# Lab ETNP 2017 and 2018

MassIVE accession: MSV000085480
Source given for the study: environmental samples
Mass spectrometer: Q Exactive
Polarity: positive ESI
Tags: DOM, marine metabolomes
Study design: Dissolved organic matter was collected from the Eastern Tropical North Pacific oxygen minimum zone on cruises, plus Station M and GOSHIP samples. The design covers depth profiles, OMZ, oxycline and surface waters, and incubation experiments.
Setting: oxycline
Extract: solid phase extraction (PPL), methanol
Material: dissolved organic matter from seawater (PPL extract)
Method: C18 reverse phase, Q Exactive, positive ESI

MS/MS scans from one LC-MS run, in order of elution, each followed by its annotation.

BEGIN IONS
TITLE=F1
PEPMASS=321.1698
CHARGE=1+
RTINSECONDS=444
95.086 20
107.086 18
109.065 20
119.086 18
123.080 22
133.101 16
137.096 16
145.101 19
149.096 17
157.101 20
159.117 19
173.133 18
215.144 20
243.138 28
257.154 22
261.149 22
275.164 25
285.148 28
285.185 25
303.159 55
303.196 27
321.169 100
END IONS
Ion C18H25O5+, likely [M+H]+ of C18H24O5; structure open. Estimated probability 0.90.
Peaks: 95.086 C7H11+ | 107.086 C8H11+ | 109.065 C7H9O+ | 119.086 C9H11+ | 123.080 C8H11O+ | 133.101 C10H13+ | 137.096 C9H13O+ | 145.101 C11H13+ | 149.096 C10H13O+ | 157.101 C12H13+ | 159.117 C12H15+ | 173.133 C13H17+ | 215.144 C15H19O+ | 243.138 C16H19O2+ (C2H6O3 lost) | 257.154 C17H21O2+ (CH2O2 + H2O lost) | 261.149 C16H21O3+ (C2H4O2 lost) | 275.164 C17H23O3+ (CH2O2 lost) | 285.148 C18H21O3+ (2 H2O lost) | 303.159 C18H23O4+ (H2O lost) | 321.169 C18H25O5+ precursor

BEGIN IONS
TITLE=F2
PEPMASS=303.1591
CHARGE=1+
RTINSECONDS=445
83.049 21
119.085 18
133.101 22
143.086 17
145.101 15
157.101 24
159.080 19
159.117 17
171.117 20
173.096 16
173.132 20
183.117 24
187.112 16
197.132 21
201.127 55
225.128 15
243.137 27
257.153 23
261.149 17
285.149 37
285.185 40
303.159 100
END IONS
Composition C18H23O4+; not identified further. Estimated probability 0.99.
Peaks: 83.049 C5H7O+ | 119.085 C9H11+ | 133.101 C10H13+ | 143.086 C11H11+ | 145.101 C11H13+ | 157.101 C12H13+ | 159.080 C11H11O+ | 159.117 C12H15+ | 171.117 C13H15+ | 173.096 C12H13O+ | 173.132 C13H17+ | 183.117 C14H15+ | 187.112 C13H15O+ | 197.132 C15H17+ | 201.127 C14H17O+ | 225.128 C16H17O+ (C2H6O3 lost) | 243.137 C16H19O2+ (C2H4O2 lost) | 257.153 C17H21O2+ (CH2O2 lost) | 261.149 C16H21O3+ (C2H2O lost) | 285.149 C18H21O3+ (H2O lost) | 303.159 C18H23O4+ precursor

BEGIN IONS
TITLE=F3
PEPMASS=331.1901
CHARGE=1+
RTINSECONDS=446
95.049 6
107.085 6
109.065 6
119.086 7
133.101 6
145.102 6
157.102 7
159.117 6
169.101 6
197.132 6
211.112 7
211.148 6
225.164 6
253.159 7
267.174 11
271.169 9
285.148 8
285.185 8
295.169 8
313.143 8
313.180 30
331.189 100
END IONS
Composition C20H27O4+; not identified further. Estimated probability 0.99.
Peaks: 95.049 C6H7O+ | 107.085 C8H11+ | 109.065 C7H9O+ | 119.086 C9H11+ | 133.101 C10H13+ | 145.102 C11H13+ | 157.102 C12H13+ | 159.117 C12H15+ | 169.101 C13H13+ | 197.132 C15H17+ | 211.112 C15H15O+ | 211.148 C16H19+ | 225.164 C17H21+ | 253.159 C18H21O+ (C2H6O3 lost) | 267.174 C19H23O+ (CH2O2 + H2O lost) | 271.169 C18H23O2+ (C2H4O2 lost) | 285.148 C18H21O3+ (C2H6O lost) | 285.185 C19H25O2+ (CH2O2 lost) | 295.169 C20H23O2+ (2 H2O lost) | 313.180 C20H25O3+ (H2O lost) | 331.189 C20H27O4+ precursor

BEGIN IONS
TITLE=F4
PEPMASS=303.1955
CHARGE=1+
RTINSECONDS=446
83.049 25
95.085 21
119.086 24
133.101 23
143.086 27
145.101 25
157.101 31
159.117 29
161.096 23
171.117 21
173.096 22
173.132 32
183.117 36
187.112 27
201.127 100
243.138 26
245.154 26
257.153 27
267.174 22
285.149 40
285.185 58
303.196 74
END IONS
Composition C19H27O3+; not identified further. Estimated probability 1.00.
Candidates for C19H26O3 [M+H]+, with the chance of each: 19-hydroxyandrost-4-ene-3,17-dione, CC12CCC3C(CCC4=CC(=O)CCC43CO)C1CCC2=O (0.12) | 11-Ketotestosterone, CC12CCC(=O)C=C1CCC1C2C(=O)CC2(C)C(O)CCC12 (0.03) | none of these (0.85)
Peaks: 83.049 C5H7O+ | 95.085 C7H11+ | 119.086 C9H11+ | 133.101 C10H13+ | 143.086 C11H11+ | 145.101 C11H13+ | 157.101 C12H13+ | 159.117 C12H15+ | 161.096 C11H13O+ | 171.117 C13H15+ | 173.096 C12H13O+ | 173.132 C13H17+ | 183.117 C14H15+ | 187.112 C13H15O+ | 201.127 C14H17O+ | 243.138 C16H19O2+ (C3H8O lost) | 245.154 C16H21O2+ (C3H6O lost) | 257.153 C17H21O2+ (C2H6O lost) | 267.174 C19H23O+ (2 H2O lost) | 285.185 C19H25O2+ (H2O lost) | 303.196 C19H27O3+ precursor

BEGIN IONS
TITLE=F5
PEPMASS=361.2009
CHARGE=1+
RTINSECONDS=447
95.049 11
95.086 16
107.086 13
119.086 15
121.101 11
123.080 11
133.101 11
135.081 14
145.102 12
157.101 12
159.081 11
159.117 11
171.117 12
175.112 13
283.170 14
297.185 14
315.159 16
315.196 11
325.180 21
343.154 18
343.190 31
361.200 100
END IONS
Composition C21H29O5+; not identified further. Estimated probability 1.00.
Peaks: 95.049 C6H7O+ | 95.086 C7H11+ | 107.086 C8H11+ | 119.086 C9H11+ | 121.101 C9H13+ | 123.080 C8H11O+ | 133.101 C10H13+ | 135.081 C9H11O+ | 145.102 C11H13+ | 157.101 C12H13+ | 159.081 C11H11O+ | 159.117 C12H15+ | 171.117 C13H15+ | 175.112 C12H15O+ | 283.170 C19H23O2+ (C2H6O3 lost) | 297.185 C20H25O2+ (CH2O2 + H2O lost) | 315.159 C19H23O4+ (C2H6O lost) | 315.196 C20H27O3+ (CH2O2 lost) | 325.180 C21H25O3+ (2 H2O lost) | 343.190 C21H27O4+ (H2O lost) | 361.200 C21H29O5+ precursor

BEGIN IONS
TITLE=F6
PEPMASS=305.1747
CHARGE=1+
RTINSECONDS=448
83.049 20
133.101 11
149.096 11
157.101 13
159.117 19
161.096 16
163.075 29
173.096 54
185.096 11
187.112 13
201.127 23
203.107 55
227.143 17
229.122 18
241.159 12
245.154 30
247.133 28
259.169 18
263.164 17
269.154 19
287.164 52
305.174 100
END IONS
Composition C18H25O4+; not identified further. Estimated probability 1.00.
Peaks: 83.049 C5H7O+ | 133.101 C10H13+ | 149.096 C10H13O+ | 157.101 C12H13+ | 159.117 C12H15+ | 161.096 C11H13O+ | 163.075 C10H11O2+ | 173.096 C12H13O+ | 185.096 C13H13O+ | 187.112 C13H15O+ | 201.127 C14H17O+ | 203.107 C13H15O2+ | 227.143 C16H19O+ (C2H6O3 lost) | 229.122 C15H17O2+ (C3H8O2 lost) | 241.159 C17H21O+ (CH2O2 + H2O lost) | 245.154 C16H21O2+ (C2H4O2 lost) | 247.133 C15H19O3+ (C3H6O lost) | 259.169 C17H23O2+ (CH2O2 lost) | 263.164 C16H23O3+ (C2H2O lost) | 269.154 C18H21O2+ (2 H2O lost) | 287.164 C18H23O3+ (H2O lost) | 305.174 C18H25O4+ precursor

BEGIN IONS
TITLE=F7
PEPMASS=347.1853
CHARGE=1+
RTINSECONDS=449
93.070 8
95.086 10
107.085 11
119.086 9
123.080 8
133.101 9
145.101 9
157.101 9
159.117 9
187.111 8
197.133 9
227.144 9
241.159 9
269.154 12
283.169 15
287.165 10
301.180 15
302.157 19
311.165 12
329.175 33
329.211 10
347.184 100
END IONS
Composition C20H27O5+; not identified further. Estimated probability 1.00.
Peaks: 93.070 C7H9+ | 95.086 C7H11+ | 107.085 C8H11+ | 119.086 C9H11+ | 123.080 C8H11O+ | 133.101 C10H13+ | 145.101 C11H13+ | 157.101 C12H13+ | 159.117 C12H15+ | 187.111 C13H15O+ | 197.133 C15H17+ | 227.144 C16H19O+ | 241.159 C17H21O+ | 269.154 C18H21O2+ (C2H6O3 lost) | 283.169 C19H23O2+ (CH2O2 + H2O lost) | 287.165 C18H23O3+ (C2H4O2 lost) | 301.180 C19H25O3+ (CH2O2 lost) | 311.165 C20H23O3+ (2 H2O lost) | 329.175 C20H25O4+ (H2O lost) | 347.184 C20H27O5+ precursor

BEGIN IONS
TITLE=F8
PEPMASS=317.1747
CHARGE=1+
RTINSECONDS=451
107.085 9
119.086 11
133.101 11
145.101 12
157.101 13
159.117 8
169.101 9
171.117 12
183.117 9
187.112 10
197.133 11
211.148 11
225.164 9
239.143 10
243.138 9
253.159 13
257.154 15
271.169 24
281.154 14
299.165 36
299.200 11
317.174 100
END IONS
Composition C19H25O4+; not identified further. Estimated probability 1.00.
Peaks: 107.085 C8H11+ | 119.086 C9H11+ | 133.101 C10H13+ | 145.101 C11H13+ | 157.101 C12H13+ | 159.117 C12H15+ | 169.101 C13H13+ | 171.117 C13H15+ | 183.117 C14H15+ | 187.112 C13H15O+ | 197.133 C15H17+ | 211.148 C16H19+ | 225.164 C17H21+ (C2H4O4 lost) | 239.143 C17H19O+ (C2H6O3 lost) | 243.138 C16H19O2+ (C3H6O2 lost) | 253.159 C18H21O+ (CH2O2 + H2O lost) | 257.154 C17H21O2+ (C2H4O2 lost) | 271.169 C18H23O2+ (CH2O2 lost) | 281.154 C19H21O2+ (2 H2O lost) | 299.165 C19H23O3+ (H2O lost) | 317.174 C19H25O4+ precursor

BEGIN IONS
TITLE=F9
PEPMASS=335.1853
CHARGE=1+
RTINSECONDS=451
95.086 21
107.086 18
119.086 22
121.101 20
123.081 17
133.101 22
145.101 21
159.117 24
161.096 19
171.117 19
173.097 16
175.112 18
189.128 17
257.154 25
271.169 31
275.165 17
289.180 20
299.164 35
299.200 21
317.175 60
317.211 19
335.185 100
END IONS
Composition C19H27O5+; not identified further. Estimated probability 1.00.
Peaks: 95.086 C7H11+ | 107.086 C8H11+ | 119.086 C9H11+ | 121.101 C9H13+ | 123.081 C8H11O+ | 133.101 C10H13+ | 145.101 C11H13+ | 159.117 C12H15+ | 161.096 C11H13O+ | 171.117 C13H15+ | 173.097 C12H13O+ | 175.112 C12H15O+ | 189.128 C13H17O+ | 257.154 C17H21O2+ (C2H6O3 lost) | 271.169 C18H23O2+ (CH2O2 + H2O lost) | 275.165 C17H23O3+ (C2H4O2 lost) | 289.180 C18H25O3+ (CH2O2 lost) | 299.164 C19H23O3+ (2 H2O lost) | 317.175 C19H25O4+ (H2O lost) | 335.185 C19H27O5+ precursor

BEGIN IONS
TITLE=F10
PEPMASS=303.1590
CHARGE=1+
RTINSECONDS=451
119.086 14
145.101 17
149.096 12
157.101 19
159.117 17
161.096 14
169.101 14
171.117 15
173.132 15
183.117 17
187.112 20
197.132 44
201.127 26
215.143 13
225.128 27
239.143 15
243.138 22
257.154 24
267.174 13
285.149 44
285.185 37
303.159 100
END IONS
Composition C18H23O4+; not identified further. Estimated probability 1.00.
Peaks: 119.086 C9H11+ | 145.101 C11H13+ | 149.096 C10H13O+ | 157.101 C12H13+ | 159.117 C12H15+ | 161.096 C11H13O+ | 169.101 C13H13+ | 171.117 C13H15+ | 173.132 C13H17+ | 183.117 C14H15+ | 187.112 C13H15O+ | 197.132 C15H17+ | 201.127 C14H17O+ | 215.143 C15H19O+ (C3H4O3 lost) | 225.128 C16H17O+ (C2H6O3 lost) | 239.143 C17H19O+ (CH2O2 + H2O lost) | 243.138 C16H19O2+ (C2H4O2 lost) | 257.154 C17H21O2+ (CH2O2 lost) | 285.149 C18H21O3+ (H2O lost) | 303.159 C18H23O4+ precursor

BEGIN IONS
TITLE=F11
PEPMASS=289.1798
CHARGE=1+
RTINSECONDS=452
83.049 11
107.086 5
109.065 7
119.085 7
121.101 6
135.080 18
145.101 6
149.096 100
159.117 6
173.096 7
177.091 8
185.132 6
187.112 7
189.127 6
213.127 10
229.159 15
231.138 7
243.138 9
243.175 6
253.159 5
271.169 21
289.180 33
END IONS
Composition C18H25O3+; not identified further. Estimated probability 1.00.
Peaks: 83.049 C5H7O+ | 107.086 C8H11+ | 109.065 C7H9O+ | 119.085 C9H11+ | 121.101 C9H13+ | 135.080 C9H11O+ | 145.101 C11H13+ | 149.096 C10H13O+ | 159.117 C12H15+ | 173.096 C12H13O+ | 177.091 C11H13O2+ | 185.132 C14H17+ | 187.112 C13H15O+ | 189.127 C13H17O+ | 213.127 C15H17O+ (C3H8O2 lost) | 229.159 C16H21O+ (C2H4O2 lost) | 231.138 C15H19O2+ (C3H6O lost) | 243.138 C16H19O2+ (C2H6O lost) | 243.175 C17H23O+ (CH2O2 lost) | 253.159 C18H21O+ (2 H2O lost) | 271.169 C18H23O2+ (H2O lost) | 289.180 C18H25O3+ precursor

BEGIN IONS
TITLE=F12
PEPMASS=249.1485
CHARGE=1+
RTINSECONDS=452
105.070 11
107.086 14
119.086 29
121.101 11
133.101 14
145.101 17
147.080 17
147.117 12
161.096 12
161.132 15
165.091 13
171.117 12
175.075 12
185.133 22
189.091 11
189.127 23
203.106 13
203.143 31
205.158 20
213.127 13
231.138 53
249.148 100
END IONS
Ion C15H21O3+, likely [M+H]+ of C15H20O3; structure open. Estimated probability 0.80.
Peaks: 105.070 C8H9+ | 107.086 C8H11+ | 119.086 C9H11+ | 121.101 C9H13+ | 133.101 C10H13+ | 145.101 C11H13+ | 147.080 C10H11O+ | 147.117 C11H15+ | 161.096 C11H13O+ (C4H8O2 lost) | 161.132 C12H17+ (C3H4O3 lost) | 165.091 C10H13O2+ (C5H8O lost) | 171.117 C13H15+ (C2H6O3 lost) | 175.075 C11H11O2+ (C4H10O lost) | 185.133 C14H17+ (CH2O2 + H2O lost) | 189.091 C12H13O2+ (C3H8O lost) | 189.127 C13H17O+ (C2H4O2 lost) | 203.106 C13H15O2+ (C2H6O lost) | 203.143 C14H19O+ (CH2O2 lost) | 205.158 C14H21O+ (CO2 lost) | 213.127 C15H17O+ (2 H2O lost) | 231.138 C15H19O2+ (H2O lost) | 249.148 C15H21O3+ precursor

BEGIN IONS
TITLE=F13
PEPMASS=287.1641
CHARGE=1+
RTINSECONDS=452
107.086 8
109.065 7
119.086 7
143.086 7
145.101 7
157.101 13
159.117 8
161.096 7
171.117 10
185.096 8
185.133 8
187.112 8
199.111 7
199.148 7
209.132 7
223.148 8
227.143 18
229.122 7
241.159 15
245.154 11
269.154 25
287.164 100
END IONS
Composition C18H23O3+; not identified further. Estimated probability 1.00.
Peaks: 107.086 C8H11+ | 109.065 C7H9O+ | 119.086 C9H11+ | 143.086 C11H11+ | 145.101 C11H13+ | 157.101 C12H13+ | 159.117 C12H15+ | 161.096 C11H13O+ | 171.117 C13H15+ | 185.096 C13H13O+ | 185.133 C14H17+ | 187.112 C13H15O+ | 199.111 C14H15O+ (C4H8O2 lost) | 199.148 C15H19+ (C3H4O3 lost) | 209.132 C16H17+ (C2H6O3 lost) | 223.148 C17H19+ (CH2O2 + H2O lost) | 227.143 C16H19O+ (C2H4O2 lost) | 229.122 C15H17O2+ (C3H6O lost) | 241.159 C17H21O+ (CH2O2 lost) | 245.154 C16H21O2+ (C2H2O lost) | 269.154 C18H21O2+ (H2O lost) | 287.164 C18H23O3+ precursor

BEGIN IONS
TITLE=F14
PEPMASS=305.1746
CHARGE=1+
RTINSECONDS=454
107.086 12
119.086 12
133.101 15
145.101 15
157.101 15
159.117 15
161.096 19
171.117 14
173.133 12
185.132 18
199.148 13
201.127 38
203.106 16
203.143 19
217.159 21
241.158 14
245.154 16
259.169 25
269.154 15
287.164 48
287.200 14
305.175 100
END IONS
Composition C18H25O4+; not identified further. Estimated probability 1.00.
Peaks: 107.086 C8H11+ | 119.086 C9H11+ | 133.101 C10H13+ | 145.101 C11H13+ | 157.101 C12H13+ | 159.117 C12H15+ | 161.096 C11H13O+ | 171.117 C13H15+ | 173.133 C13H17+ | 185.132 C14H17+ | 199.148 C15H19+ | 201.127 C14H17O+ | 203.106 C13H15O2+ | 203.143 C14H19O+ | 217.159 C15H21O+ (C3H4O3 lost) | 241.158 C17H21O+ (CH2O2 + H2O lost) | 245.154 C16H21O2+ (C2H4O2 lost) | 259.169 C17H23O2+ (CH2O2 lost) | 269.154 C18H21O2+ (2 H2O lost) | 287.164 C18H23O3+ (H2O lost) | 305.175 C18H25O4+ precursor

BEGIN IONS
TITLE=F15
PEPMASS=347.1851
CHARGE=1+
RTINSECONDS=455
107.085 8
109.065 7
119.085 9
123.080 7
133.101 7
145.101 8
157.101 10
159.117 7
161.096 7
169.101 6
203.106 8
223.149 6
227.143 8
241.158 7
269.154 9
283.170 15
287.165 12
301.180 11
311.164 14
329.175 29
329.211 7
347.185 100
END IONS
Composition C20H27O5+; not identified further. Estimated probability 1.00.
Peaks: 107.085 C8H11+ | 109.065 C7H9O+ | 119.085 C9H11+ | 123.080 C8H11O+ | 133.101 C10H13+ | 145.101 C11H13+ | 157.101 C12H13+ | 159.117 C12H15+ | 161.096 C11H13O+ | 169.101 C13H13+ | 203.106 C13H15O2+ | 223.149 C17H19+ | 227.143 C16H19O+ | 241.158 C17H21O+ | 269.154 C18H21O2+ (C2H6O3 lost) | 283.170 C19H23O2+ (CH2O2 + H2O lost) | 287.165 C18H23O3+ (C2H4O2 lost) | 301.180 C19H25O3+ (CH2O2 lost) | 311.164 C20H23O3+ (2 H2O lost) | 329.175 C20H25O4+ (H2O lost) | 347.185 C20H27O5+ precursor

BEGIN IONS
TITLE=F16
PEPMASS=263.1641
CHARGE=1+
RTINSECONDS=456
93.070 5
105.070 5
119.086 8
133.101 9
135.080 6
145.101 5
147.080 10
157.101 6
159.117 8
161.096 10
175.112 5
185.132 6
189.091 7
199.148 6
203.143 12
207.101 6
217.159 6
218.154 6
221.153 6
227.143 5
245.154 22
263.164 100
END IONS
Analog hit: artemisinin | CC1CCC2C(C)C(=O)OC3OC4(C)CCC1C32OO4 | [M+H-H2O]+ | delta -1.9793 | +CH2 -O. Ion formula C16H23O3+. Treat the relationship as a lead only.
Peaks: 93.070 C7H9+ | 105.070 C8H9+ | 119.086 C9H11+ | 133.101 C10H13+ | 135.080 C9H11O+ | 145.101 C11H13+ | 147.080 C10H11O+ | 157.101 C12H13+ | 159.117 C12H15+ | 161.096 C11H13O+ | 175.112 C12H15O+ (C4H8O2 lost) | 185.132 C14H17+ (C2H6O3 lost) | 189.091 C12H13O2+ (C4H10O lost) | 199.148 C15H19+ (CH2O2 + H2O lost) | 203.143 C14H19O+ (C2H4O2 lost) | 207.101 C12H15O3+ (C4H8 lost) | 217.159 C15H21O+ (CH2O2 lost) | 227.143 C16H19O+ (2 H2O lost) | 245.154 C16H21O2+ (H2O lost) | 263.164 C16H23O3+ precursor

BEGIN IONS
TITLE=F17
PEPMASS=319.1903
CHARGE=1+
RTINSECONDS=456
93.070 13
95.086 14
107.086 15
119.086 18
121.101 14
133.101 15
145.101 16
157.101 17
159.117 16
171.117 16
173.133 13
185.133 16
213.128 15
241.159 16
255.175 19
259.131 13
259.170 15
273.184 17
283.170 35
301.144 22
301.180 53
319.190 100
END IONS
Composition C19H27O4+; not identified further. Estimated probability 1.00.
Peaks: 93.070 C7H9+ | 95.086 C7H11+ | 107.086 C8H11+ | 119.086 C9H11+ | 121.101 C9H13+ | 133.101 C10H13+ | 145.101 C11H13+ | 157.101 C12H13+ | 159.117 C12H15+ | 171.117 C13H15+ | 173.133 C13H17+ | 185.133 C14H17+ | 213.128 C15H17O+ | 241.159 C17H21O+ (C2H6O3 lost) | 255.175 C18H23O+ (CH2O2 + H2O lost) | 259.170 C17H23O2+ (C2H4O2 lost) | 273.184 C18H25O2+ (CH2O2 lost) | 283.170 C19H23O2+ (2 H2O lost) | 301.180 C19H25O3+ (H2O lost) | 319.190 C19H27O4+ precursor

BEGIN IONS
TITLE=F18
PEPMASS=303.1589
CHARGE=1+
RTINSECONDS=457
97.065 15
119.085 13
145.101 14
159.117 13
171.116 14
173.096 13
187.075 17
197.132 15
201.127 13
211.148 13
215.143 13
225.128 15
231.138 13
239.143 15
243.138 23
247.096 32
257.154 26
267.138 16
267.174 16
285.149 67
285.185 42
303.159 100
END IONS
Composition C18H23O4+; not identified further. Estimated probability 1.00.
Peaks: 97.065 C6H9O+ | 119.085 C9H11+ | 145.101 C11H13+ | 159.117 C12H15+ | 171.116 C13H15+ | 173.096 C12H13O+ | 187.075 C12H11O2+ | 197.132 C15H17+ | 201.127 C14H17O+ | 211.148 C16H19+ (C2H4O4 lost) | 215.143 C15H19O+ (C3H4O3 lost) | 225.128 C16H17O+ (C2H6O3 lost) | 231.138 C15H19O2+ (C3H4O2 lost) | 239.143 C17H19O+ (CH2O2 + H2O lost) | 243.138 C16H19O2+ (C2H4O2 lost) | 247.096 C14H15O4+ (C4H8 lost) | 257.154 C17H21O2+ (CH2O2 lost) | 267.138 C18H19O2+ (2 H2O lost) | 285.149 C18H21O3+ (H2O lost) | 303.159 C18H23O4+ precursor

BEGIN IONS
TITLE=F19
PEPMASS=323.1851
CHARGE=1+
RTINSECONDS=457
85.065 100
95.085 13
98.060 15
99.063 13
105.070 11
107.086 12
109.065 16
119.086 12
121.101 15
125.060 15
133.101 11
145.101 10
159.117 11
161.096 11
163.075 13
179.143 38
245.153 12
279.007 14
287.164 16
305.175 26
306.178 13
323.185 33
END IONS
Composition C18H27O5+; not identified further. Estimated probability 1.00.
Peaks: 85.065 C5H9O+ | 95.085 C7H11+ | 105.070 C8H9+ | 107.086 C8H11+ | 109.065 C7H9O+ | 119.086 C9H11+ | 121.101 C9H13+ | 125.060 C7H9O2+ | 133.101 C10H13+ | 145.101 C11H13+ | 159.117 C12H15+ | 161.096 C11H13O+ | 163.075 C10H11O2+ | 179.143 C12H19O+ | 245.153 C16H21O2+ (C2H6O3 lost) | 287.164 C18H23O3+ (2 H2O lost) | 305.175 C18H25O4+ (H2O lost) | 323.185 C18H27O5+ precursor

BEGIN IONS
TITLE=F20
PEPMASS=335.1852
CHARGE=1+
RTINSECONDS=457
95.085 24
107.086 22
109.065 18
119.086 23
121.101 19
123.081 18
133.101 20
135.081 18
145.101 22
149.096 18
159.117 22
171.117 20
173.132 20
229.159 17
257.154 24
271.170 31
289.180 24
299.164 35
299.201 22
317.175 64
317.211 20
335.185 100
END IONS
Composition C19H27O5+; not identified further. Estimated probability 1.00.
Peaks: 95.085 C7H11+ | 107.086 C8H11+ | 109.065 C7H9O+ | 119.086 C9H11+ | 121.101 C9H13+ | 123.081 C8H11O+ | 133.101 C10H13+ | 135.081 C9H11O+ | 145.101 C11H13+ | 149.096 C10H13O+ | 159.117 C12H15+ | 171.117 C13H15+ | 173.132 C13H17+ | 229.159 C16H21O+ | 257.154 C17H21O2+ (C2H6O3 lost) | 271.170 C18H23O2+ (CH2O2 + H2O lost) | 289.180 C18H25O3+ (CH2O2 lost) | 299.164 C19H23O3+ (2 H2O lost) | 317.175 C19H25O4+ (H2O lost) | 335.185 C19H27O5+ precursor
